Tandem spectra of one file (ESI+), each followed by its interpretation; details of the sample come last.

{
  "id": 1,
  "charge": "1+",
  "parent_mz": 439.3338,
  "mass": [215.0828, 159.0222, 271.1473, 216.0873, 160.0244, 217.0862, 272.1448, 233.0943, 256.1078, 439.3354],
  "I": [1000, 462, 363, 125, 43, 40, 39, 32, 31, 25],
  "ion": ["C10H16O3P+", "", "C14H24O3P+", "", "", "", "", "", "", "C26H48O3P+ precursor"]
}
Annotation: Likely formula C26H47O3P ([M+H]+, ion C26H48O3P+). Likely class: Benzene and substituted derivatives. It comes off at 527 s.
Ranked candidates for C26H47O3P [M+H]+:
  0.46 (2,4-ditert-butylphenyl) dodecyl hydrogen phosphite, CCCCCCCCCCCCOP(O)Oc1ccc(C(C)(C)C)cc1C(C)(C)C
  0.04 [dodecoxy(octoxy)phosphoryl]benzene, CCCCCCCCCCCCOP(=O)(OCCCCCCCC)c1ccccc1
  0.50 not listed

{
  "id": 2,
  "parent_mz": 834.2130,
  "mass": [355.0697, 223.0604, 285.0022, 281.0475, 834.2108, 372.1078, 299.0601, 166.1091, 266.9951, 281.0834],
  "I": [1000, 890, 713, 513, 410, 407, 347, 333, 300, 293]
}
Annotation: Unassigned. It comes off at 587 s.

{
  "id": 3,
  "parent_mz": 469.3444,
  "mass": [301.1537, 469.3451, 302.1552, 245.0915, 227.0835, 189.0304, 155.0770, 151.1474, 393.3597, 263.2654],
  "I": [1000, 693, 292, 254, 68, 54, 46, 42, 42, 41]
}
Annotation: No annotation. It comes off at 510 s.

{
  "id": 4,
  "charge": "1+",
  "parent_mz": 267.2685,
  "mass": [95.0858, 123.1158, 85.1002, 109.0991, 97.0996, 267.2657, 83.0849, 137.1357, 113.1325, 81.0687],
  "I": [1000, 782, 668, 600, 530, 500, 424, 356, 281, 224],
  "ion": ["C7H11+", "C9H15+", "C6H13+", "", "", "C18H35O+ precursor", "C6H11+", "", "C8H17+", "C6H9+"]
}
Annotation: Ion formula C18H35O+; adduct and structure open. It comes off at 485 s.
Ranked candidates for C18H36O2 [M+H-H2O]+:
  0.10 stearic acid, CCCCCCCCCCCCCCCCCC(=O)O
  0.90 not listed

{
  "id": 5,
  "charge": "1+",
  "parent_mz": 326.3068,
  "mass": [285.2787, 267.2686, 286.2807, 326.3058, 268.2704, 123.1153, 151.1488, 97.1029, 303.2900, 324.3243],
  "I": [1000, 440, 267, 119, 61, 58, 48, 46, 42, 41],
  "ion": ["C18H37O2+", "C18H35O+", "", "C20H40NO2+ precursor", "", "", "C11H19+", "", "", ""]
}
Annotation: Ion formula C20H40NO2+; adduct and structure open. It comes off at 485 s.

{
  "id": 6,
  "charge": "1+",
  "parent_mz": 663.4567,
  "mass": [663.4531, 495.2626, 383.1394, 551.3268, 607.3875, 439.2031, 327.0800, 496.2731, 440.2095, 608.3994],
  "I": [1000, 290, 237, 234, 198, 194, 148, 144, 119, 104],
  "ion": ["C42H64O4P+ precursor", "C30H40O4P+", "C22H24O4P+", "C34H48O4P+", "C38H56O4P+", "C26H32O4P+", "", "C30H41O4P+•", "C26H33O4P+•", "C38H57O4P+•"]
}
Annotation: [M+H]+ of Tris(2,4-di-tert-butylphenyl)phosphate (C42H63O4P); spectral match. CC(C)(C)c1ccc(OP(=O)(Oc2ccc(C(C)(C)C)cc2C(C)(C)C)Oc2ccc(C(C)(C)C)cc2C(C)(C)C)c(C(C)(C)C)c1. Class: Organic phosphoric acids and derivatives. It comes off at 588 s.

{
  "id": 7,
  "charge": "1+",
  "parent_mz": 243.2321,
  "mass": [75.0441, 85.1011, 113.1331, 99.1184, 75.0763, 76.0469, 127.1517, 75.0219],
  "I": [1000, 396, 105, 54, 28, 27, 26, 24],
  "ion": ["C3H7O2+", "C6H13+", "C8H17+", "", "", "", "", ""]
}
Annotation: Ion formula C15H31O2+; adduct and structure open. It comes off at 472 s.
Ranked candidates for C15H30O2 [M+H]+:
  0.29 Dodecyl propionate, CCCCCCCCCCCCOC(=O)CC
  0.71 not listed

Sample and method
Organism or sample type: Homo sapiens
Instrument: maXis
Sample metadata: material: saliva; clinical group: severe dental caries; extract: methanol-water (4:1); method: C18 reverse phase, ESI positive, maXis; dentition stage: Mixed
Dataset: Children Saliva
